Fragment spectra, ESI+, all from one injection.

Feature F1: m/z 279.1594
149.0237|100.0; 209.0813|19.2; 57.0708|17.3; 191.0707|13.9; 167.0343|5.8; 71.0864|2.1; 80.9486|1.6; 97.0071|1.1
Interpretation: Likely formula C16H22O4 ([M+H]+, ion C16H23O4+). Class: Benzene and substituted derivatives. Confidence 0.96. RT 6.2 min. Collision energy 27.5.
Fragment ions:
  57.0708 C4H9+
  149.0237 C8H5O3+ (loss of C8H18O)
  167.0343 C8H7O4+ (loss of C8H16)
  191.0707 C11H11O3+ (loss of C5H12O)
  209.0813 C11H13O4+ (loss of C5H10)
Structure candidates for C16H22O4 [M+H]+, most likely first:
  2-O-pentan-2-yl 1-O-propyl benzene-1,2-dicarboxylate, CCCOC(=O)c1ccccc1C(=O)OC(C)CCC: 0.06
  Dibutyl phthalate, CCCCOC(=O)c1ccccc1C(=O)OCCCC: 0.04
  Diisobutyl phthalate, CC(C)COC(=O)c1ccccc1C(=O)OCC(C)C: 0.03
  none of these: 0.87

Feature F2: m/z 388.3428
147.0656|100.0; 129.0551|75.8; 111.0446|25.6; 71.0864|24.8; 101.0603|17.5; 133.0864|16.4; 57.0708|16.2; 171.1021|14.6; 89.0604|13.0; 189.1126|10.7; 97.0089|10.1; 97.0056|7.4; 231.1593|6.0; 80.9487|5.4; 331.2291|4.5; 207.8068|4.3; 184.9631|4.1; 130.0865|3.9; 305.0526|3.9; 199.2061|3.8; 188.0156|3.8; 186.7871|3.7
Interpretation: C22H42O4, seen as [M+NH4]+; assigned to Di(2-ethylhexyl) adipate, CCCCC(CC)COC(=O)CCCCC(=O)OCC(CC)CCCC. Class: Fatty Acyls. Confidence 0.91. RT 6.2 min. Collision energy 27.5.
Fragment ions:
  57.0708 C4H9+ (*CCCC)
  71.0864 C5H11+
  101.0603 C5H9O2+
  111.0446 C6H7O2+
  129.0551 C6H9O3+
  147.0656 C6H11O4+
  171.1021 C9H15O3+
  189.1126 C9H17O4+ (loss of C13H29N)
  231.1593 C12H23O4+ (loss of C10H23N)
Structure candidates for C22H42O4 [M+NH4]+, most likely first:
  Di(2-ethylhexyl) adipate, CCCCC(CC)COC(=O)CCCCC(=O)OCC(CC)CCCC: 0.91
  none of these: 0.09

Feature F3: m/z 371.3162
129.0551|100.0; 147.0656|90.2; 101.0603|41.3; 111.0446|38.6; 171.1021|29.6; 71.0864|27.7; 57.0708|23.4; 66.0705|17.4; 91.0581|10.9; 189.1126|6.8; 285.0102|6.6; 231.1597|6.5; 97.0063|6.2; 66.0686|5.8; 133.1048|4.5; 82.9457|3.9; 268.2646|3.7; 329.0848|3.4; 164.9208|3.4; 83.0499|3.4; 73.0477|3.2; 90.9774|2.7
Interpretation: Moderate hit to Di(2-ethylhexyl) adipate, C(CCCC(=O)OCC(CC)CCCC)C(=O)OCC(CC)CCCC; C22H42O4 as [M+H]+. The formula is firmer than the structure. Compound class: Fatty Acyls. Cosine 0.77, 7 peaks. RT 6.5 min. Collision energy 27.5.
Fragment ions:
  57.0708 C4H9+
  71.0864 C5H11+
  101.0603 C5H9O2+
  111.0446 C6H7O2+
  129.0551 C6H9O3+
  147.0656 C6H11O4+

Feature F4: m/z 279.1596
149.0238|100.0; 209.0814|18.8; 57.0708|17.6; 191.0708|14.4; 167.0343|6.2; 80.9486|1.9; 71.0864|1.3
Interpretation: Likely formula C16H22O4 ([M+H]+, ion C16H23O4+). Class: Benzene and substituted derivatives. Confidence 0.96. RT 6.4 min. Collision energy 27.5.
Fragment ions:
  57.0708 C4H9+
  149.0238 C8H5O3+ (loss of C8H18O)
  167.0343 C8H7O4+ (loss of C8H16)
  191.0708 C11H11O3+ (loss of C5H12O)
  209.0814 C11H13O4+ (loss of C5H10)
Structure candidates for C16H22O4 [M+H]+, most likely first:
  2-O-pentan-2-yl 1-O-propyl benzene-1,2-dicarboxylate, CCCOC(=O)c1ccccc1C(=O)OC(C)CCC: 0.06
  Dibutyl phthalate, CCCCOC(=O)c1ccccc1C(=O)OCCCC: 0.04
  Diisobutyl phthalate, CC(C)COC(=O)c1ccccc1C(=O)OCC(C)C: 0.03
  none of these: 0.87

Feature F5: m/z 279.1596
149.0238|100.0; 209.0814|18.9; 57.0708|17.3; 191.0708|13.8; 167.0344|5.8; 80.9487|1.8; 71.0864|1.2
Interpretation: Likely formula C16H22O4 ([M+H]+, ion C16H23O4+). Class: Benzene and substituted derivatives. Confidence 0.96. RT 6.5 min. Collision energy 27.5.
Fragment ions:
  57.0708 C4H9+
  149.0238 C8H5O3+ (loss of C8H18O)
  167.0344 C8H7O4+ (loss of C8H16)
  191.0708 C11H11O3+ (loss of C5H12O)
  209.0814 C11H13O4+ (loss of C5H10)
Structure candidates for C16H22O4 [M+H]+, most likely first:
  2-O-pentan-2-yl 1-O-propyl benzene-1,2-dicarboxylate, CCCOC(=O)c1ccccc1C(=O)OC(C)CCC: 0.06
  Dibutyl phthalate, CCCCOC(=O)c1ccccc1C(=O)OCCCC: 0.04
  Diisobutyl phthalate, CC(C)COC(=O)c1ccccc1C(=O)OCC(C)C: 0.03
  none of these: 0.87

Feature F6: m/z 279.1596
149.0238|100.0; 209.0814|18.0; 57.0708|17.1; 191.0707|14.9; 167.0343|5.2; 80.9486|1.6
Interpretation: Likely formula C16H22O4 ([M+H]+, ion C16H23O4+). Class: Benzene and substituted derivatives. Confidence 0.96. RT 6.7 min. Collision energy 27.5.
Fragment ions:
  57.0708 C4H9+
  149.0238 C8H5O3+ (loss of C8H18O)
  167.0343 C8H7O4+ (loss of C8H16)
  191.0707 C11H11O3+ (loss of C5H12O)
  209.0814 C11H13O4+ (loss of C5H10)
Structure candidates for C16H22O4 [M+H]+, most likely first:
  2-O-pentan-2-yl 1-O-propyl benzene-1,2-dicarboxylate, CCCOC(=O)c1ccccc1C(=O)OC(C)CCC: 0.06
  Dibutyl phthalate, CCCCOC(=O)c1ccccc1C(=O)OCCCC: 0.04
  Diisobutyl phthalate, CC(C)COC(=O)c1ccccc1C(=O)OCC(C)C: 0.03
  none of these: 0.87

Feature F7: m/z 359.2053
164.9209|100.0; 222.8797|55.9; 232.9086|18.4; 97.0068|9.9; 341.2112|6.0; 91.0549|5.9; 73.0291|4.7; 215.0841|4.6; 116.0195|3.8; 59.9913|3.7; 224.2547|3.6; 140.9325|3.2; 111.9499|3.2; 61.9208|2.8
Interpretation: No annotation. RT 6.3 min. Collision energy 27.5.

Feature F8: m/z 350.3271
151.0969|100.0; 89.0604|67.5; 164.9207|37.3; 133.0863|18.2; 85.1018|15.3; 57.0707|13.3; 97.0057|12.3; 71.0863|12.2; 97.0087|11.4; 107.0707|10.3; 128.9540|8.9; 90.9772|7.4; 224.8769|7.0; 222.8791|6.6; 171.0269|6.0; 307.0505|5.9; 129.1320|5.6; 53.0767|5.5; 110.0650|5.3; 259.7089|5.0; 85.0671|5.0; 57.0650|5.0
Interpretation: Likely formula C19H40O4 ([M+NH4]+, ion C19H44NO4+). Confidence 0.92. RT 6.4 min. Collision energy 27.5.
Fragment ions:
  57.0707 C4H9+
  71.0863 C5H11+
  85.1018 C6H13+
  107.0707 C4H11O3+
  151.0969 C6H15O4+ (loss of C13H29N)
Structure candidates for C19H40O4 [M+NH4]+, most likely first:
  2-[2-(2-tridecoxyethoxy)ethoxy]ethanol, CCCCCCCCCCCCCOCCOCCOCCO: 0.49
  2-[2-(2-tridecan-2-yloxyethoxy)ethoxy]ethanol, CCCCCCCCCCCC(C)OCCOCCOCCO: 0.05
  none of these: 0.46

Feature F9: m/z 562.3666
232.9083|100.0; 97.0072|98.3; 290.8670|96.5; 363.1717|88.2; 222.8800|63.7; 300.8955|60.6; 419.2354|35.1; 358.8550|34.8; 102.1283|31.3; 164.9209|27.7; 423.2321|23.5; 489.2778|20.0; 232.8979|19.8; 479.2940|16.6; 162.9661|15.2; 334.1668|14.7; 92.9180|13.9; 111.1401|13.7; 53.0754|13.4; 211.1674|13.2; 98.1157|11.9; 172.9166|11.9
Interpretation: Unassigned. RT 6.2 min. Collision energy 27.5.

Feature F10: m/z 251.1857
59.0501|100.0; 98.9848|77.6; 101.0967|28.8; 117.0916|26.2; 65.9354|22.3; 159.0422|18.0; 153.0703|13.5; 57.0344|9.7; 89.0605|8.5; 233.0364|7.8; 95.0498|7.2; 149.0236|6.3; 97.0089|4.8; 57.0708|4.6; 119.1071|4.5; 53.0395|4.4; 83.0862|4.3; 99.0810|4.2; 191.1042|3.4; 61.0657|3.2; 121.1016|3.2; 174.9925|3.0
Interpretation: Likely formula C12H26O5 ([M+H]+, ion C12H27O5+). Class: Organooxygen compounds. Confidence 0.97. RT 6.2 min. Collision energy 27.5.
Fragment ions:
  53.0395 C4H5+ (loss of C8H22O5)
  57.0344 C3H5O+ (loss of C9H22O4)
  57.0708 C4H9+ (loss of C8H18O5)
  59.0501 C3H7O+ (loss of C9H20O4)
  83.0862 C6H11+ (loss of C6H16O5)
  89.0605 C4H9O2+ (loss of C8H18O3)
  95.0498 C6H7O+ (loss of C6H20O4)
  99.0810 C6H11O+ (loss of C6H16O4)
  101.0967 C6H13O+ (loss of C6H14O4)
  117.0916 C6H13O2+ (loss of C6H14O3)
  119.1071 C6H15O2+ (loss of C6H12O3)
Structure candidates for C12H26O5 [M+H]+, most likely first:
  Tetrapropylene glycol, CC(O)COC(C)COC(C)COC(C)CO: 0.31
  1-[2-[2-(2-hydroxypropoxy)propoxy]propoxy]propan-2-ol, CC(O)COCC(C)OCC(C)OCC(C)O: 0.06
  3-[3-[3-(3-hydroxypropoxy)propoxy]propoxy]propan-1-ol, OCCCOCCCOCCCOCCCO: 0.05
  CC(O)COC(C)COCC(C)OCC(C)O: 0.03
  none of these: 0.55

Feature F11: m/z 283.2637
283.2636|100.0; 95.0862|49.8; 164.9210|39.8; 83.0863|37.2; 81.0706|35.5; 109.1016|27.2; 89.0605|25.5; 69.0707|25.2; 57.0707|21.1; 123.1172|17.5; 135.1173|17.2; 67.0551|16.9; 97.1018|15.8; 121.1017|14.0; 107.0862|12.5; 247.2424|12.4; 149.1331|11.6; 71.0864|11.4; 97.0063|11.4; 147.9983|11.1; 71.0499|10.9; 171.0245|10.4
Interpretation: Likely formula C18H34O2 ([M+H]+, ion C18H35O2+). Confidence 0.92. RT 6.7 min. Collision energy 27.5.
Fragment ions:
  57.0707 C4H9+
  67.0551 C5H7+
  69.0707 C5H9+
  71.0499 C4H7O+
  71.0864 C5H11+
  81.0706 C6H9+
  83.0863 C6H11+
  95.0862 C7H11+ (loss of C11H24O2)
  97.1018 C7H13+ (loss of C11H22O2)
  107.0862 C8H11+ (loss of C10H24O2)
  109.1016 C8H13+ (loss of C10H22O2)
  121.1017 C9H13+ (loss of C9H22O2)
  123.1172 C9H15+ (loss of C9H20O2)
  135.1173 C10H15+ (loss of C8H20O2)
  149.1331 C11H17+ (loss of C7H18O2)
  247.2424 C18H31+ (loss of 2 H2O)
  283.2636 precursor

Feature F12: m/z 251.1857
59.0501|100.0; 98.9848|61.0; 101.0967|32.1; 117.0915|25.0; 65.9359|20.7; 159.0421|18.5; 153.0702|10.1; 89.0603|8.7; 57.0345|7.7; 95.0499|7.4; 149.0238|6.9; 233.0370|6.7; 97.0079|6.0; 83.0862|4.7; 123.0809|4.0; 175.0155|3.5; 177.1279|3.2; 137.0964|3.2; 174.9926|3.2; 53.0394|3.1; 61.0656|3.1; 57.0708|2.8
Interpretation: Likely formula C12H26O5 ([M+H]+, ion C12H27O5+). Class: Organooxygen compounds. Confidence 0.97. RT 6.6 min. Collision energy 27.5.
Fragment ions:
  57.0345 C3H5O+ (loss of C9H22O4)
  59.0501 C3H7O+ (loss of C9H20O4)
  83.0862 C6H11+ (loss of C6H16O5)
  89.0603 C4H9O2+ (loss of C8H18O3)
  95.0499 C6H7O+ (loss of C6H20O4)
  101.0967 C6H13O+ (loss of C6H14O4)
  117.0915 C6H13O2+ (loss of C6H14O3)
Structure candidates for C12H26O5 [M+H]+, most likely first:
  Tetrapropylene glycol, CC(O)COC(C)COC(C)COC(C)CO: 0.31
  1-[2-[2-(2-hydroxypropoxy)propoxy]propoxy]propan-2-ol, CC(O)COCC(C)OCC(C)OCC(C)O: 0.06
  3-[3-[3-(3-hydroxypropoxy)propoxy]propoxy]propan-1-ol, OCCCOCCCOCCCOCCCO: 0.05
  CC(O)COC(C)COCC(C)OCC(C)O: 0.03
  none of these: 0.55

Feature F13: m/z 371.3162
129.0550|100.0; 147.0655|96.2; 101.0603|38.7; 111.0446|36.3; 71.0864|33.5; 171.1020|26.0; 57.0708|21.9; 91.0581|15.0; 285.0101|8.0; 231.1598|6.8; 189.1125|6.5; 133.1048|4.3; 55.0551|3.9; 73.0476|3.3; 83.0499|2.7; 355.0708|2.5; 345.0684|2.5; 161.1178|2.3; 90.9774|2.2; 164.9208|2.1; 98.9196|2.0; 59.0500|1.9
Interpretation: Tentative: Di(2-ethylhexyl) adipate (C22H42O4, [M+H]+), CCCCC(CC)COC(=O)CCCCC(=O)OCC(CC)CCCC, or a close isomer. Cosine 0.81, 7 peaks. RT 6.1 min. Collision energy 27.5.
Fragment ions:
  55.0551 C4H7+
  57.0708 C4H9+
  71.0864 C5H11+
  101.0603 C5H9O2+
  111.0446 C6H7O2+
  129.0550 C6H9O3+
  147.0655 C6H11O4+

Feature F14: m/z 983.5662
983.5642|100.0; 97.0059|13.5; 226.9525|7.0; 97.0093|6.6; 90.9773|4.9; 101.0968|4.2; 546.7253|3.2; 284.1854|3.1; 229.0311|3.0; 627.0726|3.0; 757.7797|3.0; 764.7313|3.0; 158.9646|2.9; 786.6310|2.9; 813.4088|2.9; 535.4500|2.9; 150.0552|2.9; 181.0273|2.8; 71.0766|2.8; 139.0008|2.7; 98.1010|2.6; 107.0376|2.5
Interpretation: Unassigned. RT 6.3 min. Collision energy 27.5.

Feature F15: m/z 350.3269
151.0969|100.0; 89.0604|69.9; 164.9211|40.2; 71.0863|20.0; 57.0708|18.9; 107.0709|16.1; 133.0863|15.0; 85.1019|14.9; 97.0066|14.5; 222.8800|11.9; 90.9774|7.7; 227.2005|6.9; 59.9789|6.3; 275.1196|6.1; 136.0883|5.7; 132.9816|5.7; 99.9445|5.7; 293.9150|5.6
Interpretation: Likely formula C19H40O4 ([M+NH4]+, ion C19H44NO4+). Class: Organooxygen compounds. Confidence 0.92. RT 6.2 min. Collision energy 27.5.
Fragment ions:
  57.0708 C4H9+
  71.0863 C5H11+
  85.1019 C6H13+
  107.0709 C4H11O3+
  151.0969 C6H15O4+ (loss of C13H29N)
Structure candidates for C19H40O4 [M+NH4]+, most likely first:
  2-[2-(2-tridecoxyethoxy)ethoxy]ethanol, CCCCCCCCCCCCCOCCOCCOCCO: 0.49
  2-[2-(2-tridecan-2-yloxyethoxy)ethoxy]ethanol, CCCCCCCCCCCC(C)OCCOCCOCCO: 0.05
  none of these: 0.46

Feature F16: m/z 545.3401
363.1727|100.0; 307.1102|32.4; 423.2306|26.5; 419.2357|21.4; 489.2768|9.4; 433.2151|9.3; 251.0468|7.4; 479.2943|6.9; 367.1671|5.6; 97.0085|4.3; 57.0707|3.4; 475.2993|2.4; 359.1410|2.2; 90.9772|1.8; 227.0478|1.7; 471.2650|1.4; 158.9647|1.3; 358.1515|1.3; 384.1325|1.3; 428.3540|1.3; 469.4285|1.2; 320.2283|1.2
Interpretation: No confident match or formula. RT 6.1 min. Collision energy 27.5.

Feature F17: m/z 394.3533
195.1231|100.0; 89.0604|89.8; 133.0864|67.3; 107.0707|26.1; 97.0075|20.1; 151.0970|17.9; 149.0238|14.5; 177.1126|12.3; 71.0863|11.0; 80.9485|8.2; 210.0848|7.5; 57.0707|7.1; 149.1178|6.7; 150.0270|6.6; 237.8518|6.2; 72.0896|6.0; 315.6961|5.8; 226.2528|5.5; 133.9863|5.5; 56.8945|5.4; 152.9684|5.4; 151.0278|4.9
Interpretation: Likely formula C21H44O5 ([M+NH4]+, ion C21H48NO5+). Confidence 0.95. RT 6.2 min. Collision energy 27.5.
Fragment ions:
  57.0707 C4H9+
  71.0863 C5H11+
  107.0707 C4H11O3+
  149.1178 C7H17O3+
  151.0970 C6H15O4+
  195.1231 C8H19O5+ (loss of C13H29N)
Structure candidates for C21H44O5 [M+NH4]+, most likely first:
  2-[2-[2-(2-tridecoxyethoxy)ethoxy]ethoxy]ethanol, CCCCCCCCCCCCCOCCOCCOCCOCCO: 0.13
  2-[2-[2-(2-tridecan-7-yloxyethoxy)ethoxy]ethoxy]ethanol, CCCCCCC(CCCCCC)OCCOCCOCCOCCO: 0.06
  CCCCCCCCCCCC(C)OCCOCCOCCOCCO (in silico): 0.04
  none of these: 0.77

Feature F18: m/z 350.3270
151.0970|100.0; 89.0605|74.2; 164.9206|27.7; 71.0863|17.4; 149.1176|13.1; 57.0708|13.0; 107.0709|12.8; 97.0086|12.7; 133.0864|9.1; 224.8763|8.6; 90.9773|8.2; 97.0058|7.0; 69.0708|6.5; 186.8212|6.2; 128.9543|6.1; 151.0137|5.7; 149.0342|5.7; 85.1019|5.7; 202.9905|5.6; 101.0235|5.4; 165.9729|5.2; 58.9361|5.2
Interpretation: Likely formula C19H40O4 ([M+NH4]+, ion C19H44NO4+). Class: Organooxygen compounds. Confidence 0.91. RT 6.0 min. Collision energy 27.5.
Fragment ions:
  57.0708 C4H9+
  69.0708 C5H9+
  71.0863 C5H11+
  85.1019 C6H13+
  107.0709 C4H11O3+
  149.1176 C7H17O3+
  151.0970 C6H15O4+ (loss of C13H29N)
Structure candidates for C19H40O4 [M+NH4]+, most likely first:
  2-[2-(2-tridecoxyethoxy)ethoxy]ethanol, CCCCCCCCCCCCCOCCOCCOCCO: 0.49
  2-[2-(2-tridecan-2-yloxyethoxy)ethoxy]ethanol, CCCCCCCCCCCC(C)OCCOCCOCCO: 0.05
  none of these: 0.46

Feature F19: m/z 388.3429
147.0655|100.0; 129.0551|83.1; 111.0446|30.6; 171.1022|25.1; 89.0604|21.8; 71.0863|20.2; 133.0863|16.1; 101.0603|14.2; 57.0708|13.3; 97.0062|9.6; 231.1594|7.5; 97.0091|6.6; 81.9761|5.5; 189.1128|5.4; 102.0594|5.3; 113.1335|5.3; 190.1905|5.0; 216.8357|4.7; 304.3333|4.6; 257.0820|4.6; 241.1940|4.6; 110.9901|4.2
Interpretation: C22H42O4, seen as [M+NH4]+; assigned to Di(2-ethylhexyl) adipate, CCCCC(CC)COC(=O)CCCCC(=O)OCC(CC)CCCC. Class: Fatty Acyls. Confidence 0.90. RT 6.4 min. Collision energy 27.5.
Fragment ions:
  57.0708 C4H9+ (*CCCC)
  71.0863 C5H11+
  101.0603 C5H9O2+
  111.0446 C6H7O2+
  113.1335 C8H17+ (*CC(CC)CCCC)
  129.0551 C6H9O3+
  147.0655 C6H11O4+
  171.1022 C9H15O3+
  189.1128 C9H17O4+ (loss of C13H29N)
  231.1594 C12H23O4+ (loss of C10H23N)
Structure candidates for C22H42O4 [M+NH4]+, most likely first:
  Di(2-ethylhexyl) adipate, CCCCC(CC)COC(=O)CCCCC(=O)OCC(CC)CCCC: 0.90
  none of these: 0.10

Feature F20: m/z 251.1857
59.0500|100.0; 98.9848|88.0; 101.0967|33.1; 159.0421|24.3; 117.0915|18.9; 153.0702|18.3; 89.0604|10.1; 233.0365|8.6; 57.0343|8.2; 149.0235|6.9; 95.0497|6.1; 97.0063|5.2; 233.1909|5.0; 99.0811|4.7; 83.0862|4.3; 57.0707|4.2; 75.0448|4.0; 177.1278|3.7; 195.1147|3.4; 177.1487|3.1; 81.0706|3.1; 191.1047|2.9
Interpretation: Likely formula C12H26O5 ([M+H]+, ion C12H27O5+). Class: Organooxygen compounds. Confidence 0.98. RT 6.4 min. Collision energy 27.5.
Fragment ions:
  57.0343 C3H5O+ (loss of C9H22O4)
  57.0707 C4H9+ (loss of C8H18O5)
  59.0500 C3H7O+ (loss of C9H20O4)
  75.0448 C3H7O2+ (loss of C9H20O3)
  83.0862 C6H11+ (loss of C6H16O5)
  89.0604 C4H9O2+ (loss of C8H18O3)
  95.0497 C6H7O+ (loss of C6H20O4)
  99.0811 C6H11O+ (loss of C6H16O4)
  101.0967 C6H13O+ (loss of C6H14O4)
  117.0915 C6H13O2+ (loss of C6H14O3)
Structure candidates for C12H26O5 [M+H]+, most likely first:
  Tetrapropylene glycol, CC(O)COC(C)COC(C)COC(C)CO: 0.31
  1-[2-[2-(2-hydroxypropoxy)propoxy]propoxy]propan-2-ol, CC(O)COCC(C)OCC(C)OCC(C)O: 0.06
  3-[3-[3-(3-hydroxypropoxy)propoxy]propoxy]propan-1-ol, OCCCOCCCOCCCOCCCO: 0.05
  CC(O)COC(C)COCC(C)OCC(C)O: 0.03
  none of these: 0.55

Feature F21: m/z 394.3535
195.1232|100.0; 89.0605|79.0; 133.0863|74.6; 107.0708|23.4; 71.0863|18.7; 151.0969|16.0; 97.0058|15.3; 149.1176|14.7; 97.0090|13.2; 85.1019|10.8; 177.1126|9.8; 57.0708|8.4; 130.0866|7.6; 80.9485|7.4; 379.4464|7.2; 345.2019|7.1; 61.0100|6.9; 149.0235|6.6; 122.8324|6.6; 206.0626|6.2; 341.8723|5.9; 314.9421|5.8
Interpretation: Likely formula C21H44O5 ([M+NH4]+, ion C21H48NO5+). Class: Organooxygen compounds. Confidence 0.94. RT 6.4 min. Collision energy 27.5.
Fragment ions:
  57.0708 C4H9+
  71.0863 C5H11+
  85.1019 C6H13+
  107.0708 C4H11O3+
  149.1176 C7H17O3+
  151.0969 C6H15O4+
  195.1232 C8H19O5+ (loss of C13H29N)
Structure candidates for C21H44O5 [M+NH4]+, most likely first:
  2-[2-[2-(2-tridecoxyethoxy)ethoxy]ethoxy]ethanol, CCCCCCCCCCCCCOCCOCCOCCOCCO: 0.13
  2-[2-[2-(2-tridecan-7-yloxyethoxy)ethoxy]ethoxy]ethanol, CCCCCCC(CCCCCC)OCCOCCOCCOCCO: 0.06
  CCCCCCCCCCCC(C)OCCOCCOCCOCCO (in silico): 0.04
  none of these: 0.77

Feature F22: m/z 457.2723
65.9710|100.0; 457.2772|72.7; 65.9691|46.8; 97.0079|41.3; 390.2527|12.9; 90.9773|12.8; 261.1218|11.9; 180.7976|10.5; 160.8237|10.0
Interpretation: Unknown. RT 6.1 min. Collision energy 27.5.

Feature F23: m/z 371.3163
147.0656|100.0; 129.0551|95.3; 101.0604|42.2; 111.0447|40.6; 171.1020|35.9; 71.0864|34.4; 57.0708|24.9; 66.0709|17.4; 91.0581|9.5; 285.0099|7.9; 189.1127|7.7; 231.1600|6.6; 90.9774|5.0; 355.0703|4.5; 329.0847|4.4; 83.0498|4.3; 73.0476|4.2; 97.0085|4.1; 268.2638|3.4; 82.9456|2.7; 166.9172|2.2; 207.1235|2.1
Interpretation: Tentative: Di(2-ethylhexyl) adipate (C22H42O4, [M+H]+), CCCCC(CC)COC(=O)CCCCC(=O)OCC(CC)CCCC, or a close isomer. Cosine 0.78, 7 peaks. RT 6.3 min. Collision energy 27.5.
Fragment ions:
  57.0708 C4H9+
  71.0864 C5H11+
  101.0604 C5H9O2+
  111.0447 C6H7O2+
  129.0551 C6H9O3+
  147.0656 C6H11O4+

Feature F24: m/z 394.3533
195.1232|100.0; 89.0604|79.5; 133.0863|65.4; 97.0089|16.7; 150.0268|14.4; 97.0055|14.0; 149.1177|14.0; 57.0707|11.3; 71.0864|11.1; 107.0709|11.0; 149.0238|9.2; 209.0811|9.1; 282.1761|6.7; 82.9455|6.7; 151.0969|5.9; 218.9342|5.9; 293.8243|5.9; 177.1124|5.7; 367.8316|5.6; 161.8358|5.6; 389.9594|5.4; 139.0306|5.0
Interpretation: Likely formula C21H44O5 ([M+NH4]+, ion C21H48NO5+). Class: Organooxygen compounds. Confidence 0.94. RT 6.0 min. Collision energy 27.5.
Fragment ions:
  57.0707 C4H9+
  71.0864 C5H11+
  107.0709 C4H11O3+
  149.1177 C7H17O3+
  151.0969 C6H15O4+
  195.1232 C8H19O5+ (loss of C13H29N)
Structure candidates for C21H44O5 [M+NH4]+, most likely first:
  2-[2-[2-(2-tridecoxyethoxy)ethoxy]ethoxy]ethanol, CCCCCCCCCCCCCOCCOCCOCCOCCO: 0.13
  2-[2-[2-(2-tridecan-7-yloxyethoxy)ethoxy]ethoxy]ethanol, CCCCCCC(CCCCCC)OCCOCCOCCOCCO: 0.06
  CCCCCCCCCCCC(C)OCCOCCOCCOCCO (in silico): 0.04
  none of these: 0.77

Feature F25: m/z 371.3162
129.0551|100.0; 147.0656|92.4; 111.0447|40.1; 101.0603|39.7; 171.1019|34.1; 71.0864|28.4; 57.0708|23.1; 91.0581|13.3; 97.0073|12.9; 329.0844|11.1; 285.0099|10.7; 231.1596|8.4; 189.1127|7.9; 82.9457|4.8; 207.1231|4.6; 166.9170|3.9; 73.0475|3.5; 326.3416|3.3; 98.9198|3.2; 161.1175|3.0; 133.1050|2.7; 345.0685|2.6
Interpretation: Formula C22H42O4, ion [M+H]+. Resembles Di(2-ethylhexyl) adipate (CCCCC(CC)COC(=O)CCCCC(=O)OCC(CC)CCCC) but not peak for peak; possibly an isomer. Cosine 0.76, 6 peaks. RT 6.7 min. Collision energy 27.5.
Fragment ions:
  57.0708 C4H9+
  71.0864 C5H11+
  101.0603 C5H9O2+
  111.0447 C6H7O2+
  129.0551 C6H9O3+
  147.0656 C6H11O4+

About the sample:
Species: Homo sapiens
Mass spectrometer: Thermo Q Exactive Orbitrap
Sample metadata: material: Adipocyte spheroids; extract: ACN phase; strain: TERT-hWA; time: day 19; method: ACN phase; reversed phase C18; positive mode; treatment: adipogenic differentiation cocktail
Project: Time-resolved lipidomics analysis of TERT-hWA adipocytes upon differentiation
